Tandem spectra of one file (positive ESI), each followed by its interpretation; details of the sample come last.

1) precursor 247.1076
LARGE [20-100%] at m/z 230.0803 [C13H12NO3+ (loss of NH3)] 188.0707 [C11H10NO2+ (loss of C2H5NO)] 156.0809 [C11H10N+ (loss of C2H5NO3)] 129.0692 [C10H9+ (loss of C3H6N2O3)] 120.0802 [C8H10N+ (loss of C5H5NO3)] 84.0802 [C5H10N+ (loss of C8H5NO3)].
SMALL [0-20%] at m/z 247.1054 [C13H15N2O3+ (precursor)] 184.0762 [C12H10NO+ (loss of CH5NO2)] 174.0912 [C11H12NO+ (loss of C2H3NO2)] 130.0654 [C9H8N+ (loss of C4H7NO3)].
Likely formula C13H14N2O3 ([M+H]+, ion C13H15N2O3+). (p = 0.84). Retention 126 s.

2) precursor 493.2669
LARGE [20-100%] at m/z 263.1033 [C13H15N2O4+] 235.1090 [C12H15N2O3+] 231.1714 [C11H23N2O3+] 120.0811 [C8H10N+] 86.0959 [C5H12N+].
SMALL [0-20%] at m/z 362.1732 264.1072 190.0870 [C11H12NO2+] 130.0652 [C9H8N+] 121.0835.
Likely formula C24H36N4O7 ([M+H]+, ion C24H37N4O7+). Likely class: Polypeptides. (p = 0.98). Retention 168 s.

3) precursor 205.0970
LARGE [20-100%] at m/z 188.0710 [C11H10NO2+ (loss of NH3)] 146.0601 [C9H8NO+ (loss of C2H5NO)] 120.0815.
SMALL [0-20%] at m/z 170.0642 159.0897 144.0791 143.0718 118.0648 [C8H8N+ (loss of C3H5NO2)] 86.0948 84.0794.
Level 3: C11H12N2O2 | [M+H]+ | Tryptophan or isomer | NC(Cc1c[nH]c2ccccc12)C(=O)O Ambiguous: O=C(O)CNCc1c[nH]c2ccccc12 fits too. (Organoheterocyclic compounds / Indoles and derivatives). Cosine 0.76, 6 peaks. Retention 104 s.

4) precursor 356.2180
LARGE [20-100%] at m/z 197.1288 [C10H17N2O2+ (loss of C7H13NO3)] 132.1015 [C6H14NO2+] 86.0960 [C5H12N+].
SMALL [0-20%] at m/z 245.1872 [C12H25N2O3+ (loss of C5H5NO2)] 225.1233 [C11H17N2O3+ (loss of C6H13NO2)] 198.1331 133.1043 129.0667 [C5H9N2O2+] 87.0994 84.0439 [C4H6NO+].
Ion formula C17H30N3O5+; adduct and structure open. (p = 1.00). Retention 169 s.

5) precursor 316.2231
LARGE [20-100%] at m/z 185.1291 [C9H17N2O2+ (loss of C6H13NO2)] 157.1336 [C8H17N2O+ (loss of C7H13NO3)] 86.0961 [C5H12N+].
SMALL [0-20%] at m/z 205.0974 203.1386 [C9H19N2O3+ (loss of C6H11NO)] 188.0714 144.0810 [C10H10N+ (loss of C5H20N2O4)] 132.1035 120.0800 [C8H10N+ (loss of C7H20N2O4)] 84.0804 [C5H10N+].
Likely formula C15H29N3O4 ([M+H]+, ion C15H30N3O4+). (p = 0.99). Retention 155 s.

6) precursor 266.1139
LARGE [20-100%] at m/z 266.1122 [C12H16N3O4+ (precursor)] 248.1040 [C12H14N3O3+ (loss of H2O)] 220.1093 [C11H14N3O2+ (loss of CH2O2)] 202.0977 [C11H12N3O+ (loss of CH2O2 + H2O)] 136.0741 129.1024 [C6H13N2O+ (loss of C6H3NO3)] 120.0800 [C8H10N+ (loss of C4H6N2O4)] 86.0965 [C5H12N+ (loss of C7H4N2O4)] 84.0813 [C5H10N+ (loss of C7H6N2O4)] 81.0334 [C5H5O+ (loss of C7H11N3O3)].
Ion formula probably C12H16N3O4+. (p = 0.70). Retention 57 s.

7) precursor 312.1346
LARGE [20-100%] at m/z 312.1349 [C17H18N3O3+ (precursor)] 295.1079 [C17H15N2O3+ (loss of NH3)].
SMALL [0-20%] at m/z 296.1114 194.0964 [C14H12N+ (loss of C3H6N2O3)] 188.0702 [C11H10NO2+ (loss of C6H8N2O)] 180.0808 [C13H10N+ (loss of C4H8N2O3)] 168.0809 [C12H10N+ (loss of C5H8N2O3)] 167.0720 [C12H9N+•] 156.0803 [C11H10N+ (loss of C6H8N2O3)] 129.0694 [C10H9+ (loss of C7H9N3O3)].
Ion formula C17H18N3O3+; adduct and structure open. (p = 0.99). Retention 177 s.

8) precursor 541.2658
LARGE [20-100%] at m/z 279.1703 [C15H23N2O3+] 263.1043 [C16H13N3O+•] 120.0807 [C8H10N+] 86.0954 [C5H12N+].
SMALL [0-20%] at m/z 498.4919 280.1740 264.1064 235.1083 [C12H15N2O3+] 130.0661 121.0835.
Likely formula C28H36N4O7 ([M+H]+, ion C28H37N4O7+). Likely class: Polypeptides. (p = 0.96). Retention 176 s.

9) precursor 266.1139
LARGE [20-100%] at m/z 266.1142 [C12H16N3O4+ (precursor)] 248.1037 [C12H14N3O3+ (loss of H2O)] 202.0976 [C11H12N3O+ (loss of CH2O2 + H2O)].
SMALL [0-20%] at m/z 249.1054 236.1042 [C11H14N3O3+ (loss of CH2O)] 220.1076 [C11H14N3O2+ (loss of CH2O2)] 188.0693 [C11H10NO2+ (loss of CH6N2O2)] 136.0743 86.0959 [C5H12N+ (loss of C7H4N2O4)] 84.0808 [C5H10N+ (loss of C7H6N2O4)].
Likely formula C12H15N3O4 ([M+H]+, ion C12H16N3O4+). (p = 0.86). Retention 79 s.

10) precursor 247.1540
LARGE [20-100%] at m/z 211.1331 [C12H19O3+ (loss of 2 H2O)] 147.0654 [C6H11O4+ (loss of C6H12O)] 129.0542 [C6H9O3+ (loss of C6H14O2)] 111.0435 [C6H7O2+ (loss of C6H16O3)] 101.0596 [C5H9O2+ (loss of C7H14O3)] 83.0851 [C6H11+ (loss of C6H12O5)].
SMALL [0-20%] at m/z 229.1415 141.0909 [C8H13O2+ (loss of C4H10O3)] 130.0604 101.0957 [C6H13O+ (loss of C6H10O4)].
Likely formula C12H22O5 ([M+H]+, ion C12H23O5+). (p = 0.97). Retention 173 s.
Structure candidates for C12H22O5 [M+H]+, most likely first: 6-(6-hydroxyhexoxy)-6-oxohexanoic acid, O=C(O)CCCCC(=O)OCCCCCCO (in silico), p=0.06 | 6-(3-hydroxyhexoxy)-6-oxohexanoic acid, CCCC(O)CCOC(=O)CCCCC(=O)O, p=0.06 | 6-(4-hydroxyhexoxy)-6-oxohexanoic acid, CCC(O)CCCOC(=O)CCCCC(=O)O, p=0.04 | 6-(2-hydroxyhexoxy)-6-oxohexanoic acid, CCCCC(O)COC(=O)CCCCC(=O)O, p=0.04 | none of these, p=0.80

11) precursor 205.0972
LARGE [20-100%] at m/z 188.0712 [C11H10NO2+ (loss of NH3)] 146.0606 [C9H8NO+ (loss of C2H5NO)].
SMALL [0-20%] at m/z 205.0987 [C11H13N2O2+ (precursor)] 189.0746 159.0909 [C10H11N2+ (loss of CH2O2)] 144.0807 [C10H10N+ (loss of CH3NO2)] 143.0737 132.0806 [C9H10N+ (loss of C2H3NO2)] 118.0666 86.0955.
Tentative: Tryptophan (C11H12N2O2, [M+H]+), NC(Cc1c[nH]c2ccccc12)C(=O)O, or a close isomer. Could also be O=C(O)CNCc1c[nH]c2ccccc12. Belongs to Organoheterocyclic compounds / Indoles and derivatives. Retention 71 s.

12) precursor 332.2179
LARGE [20-100%] at m/z 199.1810 [C11H23N2O+ (loss of C4H7NO4)] 188.0692 185.1651 [C10H21N2O+ (loss of C5H9NO4)] 146.0594 [C9H8NO+ (loss of C6H22N2O4)] 86.0958 [C5H12N+] 84.0814 [C5H10N+].
SMALL [0-20%] at m/z 213.1604 [C11H21N2O2+ (loss of C4H9NO3)] 130.0661 129.1013 [C6H13N2O+] 120.0820.
Likely formula C15H29N3O5 ([M+H]+, ion C15H30N3O5+). (p = 0.96). Retention 80 s.

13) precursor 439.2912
LARGE [20-100%] at m/z 439.2921 [C22H39N4O5+ (precursor)] 326.2076 [C16H28N3O4+ (loss of C6H11NO)] 229.1550 [C11H21N2O3+] 211.1445 [C11H19N2O2+] 183.1496 [C10H19N2O+] 120.0807 [C8H10N+] 86.0961 [C5H12N+].
SMALL [0-20%] at m/z 327.2110 230.1593 98.0592 [C5H8NO+].
Likely formula C22H38N4O5 ([M+H]+, ion C22H39N4O5+). Likely class: Polypeptides. (p = 0.95). Retention 158 s.
Structure candidates for C22H38N4O5 [M+H]+, most likely first: CC(C)CC(N)C(=O)N1CCCC1C(=O)N1CCCC1C(=O)NC(CC(C)C)C(=O)O, p=0.09 | CCC(C)C(N)C(=O)N1CCCC1C(=O)N1CCCC1C(=O)NC(CC(C)C)C(=O)O (in silico), p=0.07 | CCC(C)C(NC(=O)C1CCCN1C(=O)C1CCCN1C(=O)C(N)CC(C)C)C(=O)O (in silico), p=0.04 | CCC(C)C(N)C(=O)N1CCCC1C(=O)N1CCCC1C(=O)NC(C(=O)O)C(C)CC (in silico), p=0.04 | none of these, p=0.76

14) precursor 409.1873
LARGE [20-100%] at m/z 205.0974 [C11H13N2O2+] 188.0709 [C11H10NO2+] 146.0598 [C9H8NO+].
SMALL [0-20%] at m/z 206.1002 189.0736 170.0602 159.0916 144.0809 [C10H10N+] 132.0802 [C9H10N+] 118.0649 [C8H8N+].
Ion formula C22H25N4O4+; adduct and structure open. Likely class: Indoles and derivatives. (p = 0.99). Retention 75 s.

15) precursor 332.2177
LARGE [20-100%] at m/z 227.1756 [C12H23N2O2+ (loss of C3H7NO3)] 199.1818 86.0959 [C5H12N+].
SMALL [0-20%] at m/z 219.1335 [C9H19N2O4+ (loss of C6H11NO)] 213.1605 [C11H21N2O2+ (loss of C4H9NO3)] 200.1819 185.1624 129.1035 110.0702 [C5H8N3+] 84.0803 [C5H10N+].
Likely formula C15H29N3O5 ([M+H]+, ion C15H30N3O5+). (p = 0.94). Retention 112 s.

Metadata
Organism or sample type: Eggerthella lenta
Acquired on: maXis
Preparation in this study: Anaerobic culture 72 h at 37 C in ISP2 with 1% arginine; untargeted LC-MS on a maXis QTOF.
Time: 72 h
Strain: 22C
Setting: anaerobic, 37 C
Medium: ISP2 with 1% arginine
Method: maXis
Study: UCSF E lenta cultures of 30 isolates
